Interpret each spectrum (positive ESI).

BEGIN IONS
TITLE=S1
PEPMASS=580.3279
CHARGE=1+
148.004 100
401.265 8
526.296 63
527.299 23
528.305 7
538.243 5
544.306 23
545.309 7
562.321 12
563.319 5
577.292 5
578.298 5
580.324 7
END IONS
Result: Assigned ions: 401.265 C23H38NaO4+, 148.004 C2H7NNaO3S+. Likely formula C29H51NO7S ([M+Na]+, ion C29H51NNaO7S+). Likely class: Steroids and steroid derivatives. Confidence 0.96. Retention time: 4.9 min.
Structure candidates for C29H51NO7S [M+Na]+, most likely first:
  CC(CCCC(C)C1CCC2C3C(O)CC4CC(O)CCC4(C)C3CC(O)C12C)C(=O)NCCS(=O)(=O)O (0.30)
  other (0.70)

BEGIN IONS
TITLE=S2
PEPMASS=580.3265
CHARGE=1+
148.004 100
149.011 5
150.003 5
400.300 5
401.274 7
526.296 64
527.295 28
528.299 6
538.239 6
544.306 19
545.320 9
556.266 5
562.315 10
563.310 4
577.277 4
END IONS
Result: Assigned ions: 562.315 C29H49NNaO6S+, 150.003 C3H4NO6+, 148.004 C2H7NNaO3S+. Likely formula C29H51NO7S ([M+Na]+, ion C29H51NNaO7S+). Likely class: Steroids and steroid derivatives. Confidence 0.94. Retention time: 4.9 min.
Structure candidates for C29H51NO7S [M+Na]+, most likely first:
  CC(CCCC(C)C1CCC2C3C(O)CC4CC(O)CCC4(C)C3CC(O)C12C)C(=O)NCCS(=O)(=O)O (0.30)
  other (0.70)

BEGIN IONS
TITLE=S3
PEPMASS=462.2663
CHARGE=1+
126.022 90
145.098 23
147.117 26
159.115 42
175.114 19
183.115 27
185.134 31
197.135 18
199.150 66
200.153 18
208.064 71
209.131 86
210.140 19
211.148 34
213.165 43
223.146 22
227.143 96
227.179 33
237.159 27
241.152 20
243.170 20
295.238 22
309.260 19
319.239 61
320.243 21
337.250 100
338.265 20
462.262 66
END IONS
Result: Fragments: 337.250 C24H33O+, 227.143 C16H19O+, 209.131 C16H17+, 208.064 C7H14NO4S+, 199.150 C12H23S+, 126.022 C2H8NO3S+. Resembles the [M+H-2H2O]+ spectrum of Taurocholic acid (CC(CCC(O)=NCCS(=O)(=O)O)C1CCC2C3C(O)CC4CC(O)CCC4(C)C3CC(O)C12C, m/z 480.2778); the precursor differs by -H2O. Ion formula C26H40NO4S+. Treat the relationship as a lead only. Retention time: 4.1 min.

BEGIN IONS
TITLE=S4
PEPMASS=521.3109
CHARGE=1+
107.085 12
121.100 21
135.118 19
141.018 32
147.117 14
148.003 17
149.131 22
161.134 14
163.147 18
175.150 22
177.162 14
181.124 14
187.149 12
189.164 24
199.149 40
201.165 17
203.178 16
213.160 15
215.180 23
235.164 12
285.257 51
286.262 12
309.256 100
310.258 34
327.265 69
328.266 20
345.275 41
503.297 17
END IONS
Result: Main product ions: 327.265 C23H35O+, 309.256 C23H33+, 285.257 C21H33+, 199.149 C15H19+. Tentative composition C29H45O8+. Confidence 0.65. Retention time: 5.2 min.
Structure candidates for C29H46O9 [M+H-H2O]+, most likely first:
  CC(CC(=O)O)C1CCC2C3CCC4CC(OC(=O)C(O)C(O)C(O)C(O)C=O)CCC4(C)C3CCC12C (in silico) (0.16)
  other (0.84)

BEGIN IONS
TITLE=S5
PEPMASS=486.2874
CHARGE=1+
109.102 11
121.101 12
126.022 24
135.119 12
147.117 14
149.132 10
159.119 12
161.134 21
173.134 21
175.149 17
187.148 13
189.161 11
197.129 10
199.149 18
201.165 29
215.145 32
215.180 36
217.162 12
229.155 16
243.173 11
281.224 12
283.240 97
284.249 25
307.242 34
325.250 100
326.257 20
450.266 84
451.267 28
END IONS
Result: Fragments: 325.250 C23H33O+, 283.240 C21H31+. C25H43NO6S, [M+H]+, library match (level 2). SMILES C1(C(C)CC(=O)NCCS(=O)(=O)O)CCC2C3C(O)CC4CC(O)CCC4(C)C3CCC12C. Retention time: 4.4 min.

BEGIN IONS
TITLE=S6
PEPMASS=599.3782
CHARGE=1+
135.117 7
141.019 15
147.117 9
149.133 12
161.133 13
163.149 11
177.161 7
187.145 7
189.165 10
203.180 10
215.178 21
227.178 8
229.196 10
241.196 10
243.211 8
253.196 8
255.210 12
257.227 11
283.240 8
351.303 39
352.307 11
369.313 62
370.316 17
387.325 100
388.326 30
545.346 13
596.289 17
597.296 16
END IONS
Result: Likely formula C32H54O10 ([M+H]+, ion C32H55O10+). Likely class: Steroids and steroid derivatives. Confidence 0.91. Retention time: 5.0 min.

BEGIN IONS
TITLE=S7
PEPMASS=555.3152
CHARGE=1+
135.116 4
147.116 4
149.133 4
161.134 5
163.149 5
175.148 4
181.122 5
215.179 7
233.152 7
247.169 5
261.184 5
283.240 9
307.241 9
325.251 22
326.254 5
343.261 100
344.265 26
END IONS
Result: Assigned ions: 343.261 C23H35O2+, 325.251 C23H33O+, 283.240 C21H31+, 247.169 C16H23O2+, 233.152 C15H21O2+, 215.179 C16H23+. CC(CC(=O)O)C1CCC2C3C(O)CC4CC(OC5OC(C(=O)O)C(O)C(O)C5O)CCC4(C)C3CCC12C or a close isomer (C29H46O10, [M+H]+). Likely class: Steroids and steroid derivatives. Confidence 0.91. Retention time: 4.8 min.
Structure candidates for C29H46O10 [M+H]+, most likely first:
  CC(CC(=O)O)C1CCC2C3C(O)CC4CC(OC5OC(C(=O)O)C(O)C(O)C5O)CCC4(C)C3CCC12C (0.44)
  CC(CC(=O)OC1OC(C(=O)O)C(O)C(O)C1O)C1CCC2C3C(O)CC4CC(O)CCC4(C)C3CCC12C (0.06)
  CC(CC(=O)O)C1CCC2C3CCC4CC(OC5OC(C(=O)O)C(O)C(O)C5O)CCC4(C)C3CC(O)C12C (in silico) (0.05)
  other (0.45)

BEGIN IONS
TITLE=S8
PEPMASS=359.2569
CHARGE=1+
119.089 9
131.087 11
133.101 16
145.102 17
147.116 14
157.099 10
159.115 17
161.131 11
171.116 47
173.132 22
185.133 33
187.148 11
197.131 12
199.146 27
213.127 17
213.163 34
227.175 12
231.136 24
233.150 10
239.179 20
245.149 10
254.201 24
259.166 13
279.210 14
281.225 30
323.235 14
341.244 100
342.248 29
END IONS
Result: Level 2: C23H38O5 | [M+H-2H2O]+ | CC(CC(=O)O)C1CCC2C3C(O)CC4CC(O)CCC4(C)C3CC(O)C12C. Retention time: 4.6 min.

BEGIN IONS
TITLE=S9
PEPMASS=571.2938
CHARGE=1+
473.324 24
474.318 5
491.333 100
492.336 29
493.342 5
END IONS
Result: Main product ions: 491.333 C27H48NaO6+, 473.324 C27H46NaO5+. Likely formula C27H48O9S ([M+Na]+, ion C27H48NaO9S+). Likely class: Steroids and steroid derivatives. Confidence 0.99. Retention time: 4.4 min.
Structure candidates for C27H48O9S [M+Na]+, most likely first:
  5beta-scymnol sulfate, CC(CCC(O)C(CO)COS(=O)(=O)O)C1CCC2C3C(O)CC4CC(O)CCC4(C)C3CC(O)C12C (0.30)
  other (0.70)

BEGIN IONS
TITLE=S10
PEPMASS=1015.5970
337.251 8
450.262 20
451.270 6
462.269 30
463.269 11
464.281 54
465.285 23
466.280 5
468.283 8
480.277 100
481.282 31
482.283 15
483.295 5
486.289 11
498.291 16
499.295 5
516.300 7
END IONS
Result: Unknown. Retention time: 4.3 min.

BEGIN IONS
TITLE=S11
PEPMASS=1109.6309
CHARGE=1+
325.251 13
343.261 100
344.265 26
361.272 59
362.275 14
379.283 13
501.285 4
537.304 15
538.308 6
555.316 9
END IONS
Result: Fragment formulas: 501.285 C29H41O7+, 361.272 C23H37O3+, 343.261 C23H35O2+, 325.251 C23H33O+. C29H46O10, [2M+H]+: CC(CC(=O)O)C1CCC2C3C(O)CC4CC(OC5OC(C(=O)O)C(O)C(O)C5O)CCC4(C)C3CCC12C or an isomer (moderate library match). Retention time: 4.7 min.

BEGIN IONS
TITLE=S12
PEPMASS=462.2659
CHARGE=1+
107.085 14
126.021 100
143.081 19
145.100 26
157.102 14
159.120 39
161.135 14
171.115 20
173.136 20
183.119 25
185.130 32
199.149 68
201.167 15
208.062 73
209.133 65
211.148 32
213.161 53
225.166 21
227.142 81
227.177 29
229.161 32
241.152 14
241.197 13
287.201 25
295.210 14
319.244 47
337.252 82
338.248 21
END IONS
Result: Fragments: 337.252 C24H33O+, 227.142 C16H19O+, 209.133 C16H17+, 208.062 C7H14NO4S+, 199.149 C15H19+, 126.021 C2H8NO3S+. Level 3: related to the [M+H-2H2O]+ ion of Taurodeoxycholic acid, CC(CCC(=O)NCCS(=O)(=O)O)C1CCC2C3CCC4CC(O)CCC4(C)C3CC(O)C12C, with -H2 (-2.0157 Da). Ion formula C26H40NO4S+. Treat the relationship as a lead only. Retention time: 4.1 min.

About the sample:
Source given for the study: animalia
MS platform: maXis
Preparation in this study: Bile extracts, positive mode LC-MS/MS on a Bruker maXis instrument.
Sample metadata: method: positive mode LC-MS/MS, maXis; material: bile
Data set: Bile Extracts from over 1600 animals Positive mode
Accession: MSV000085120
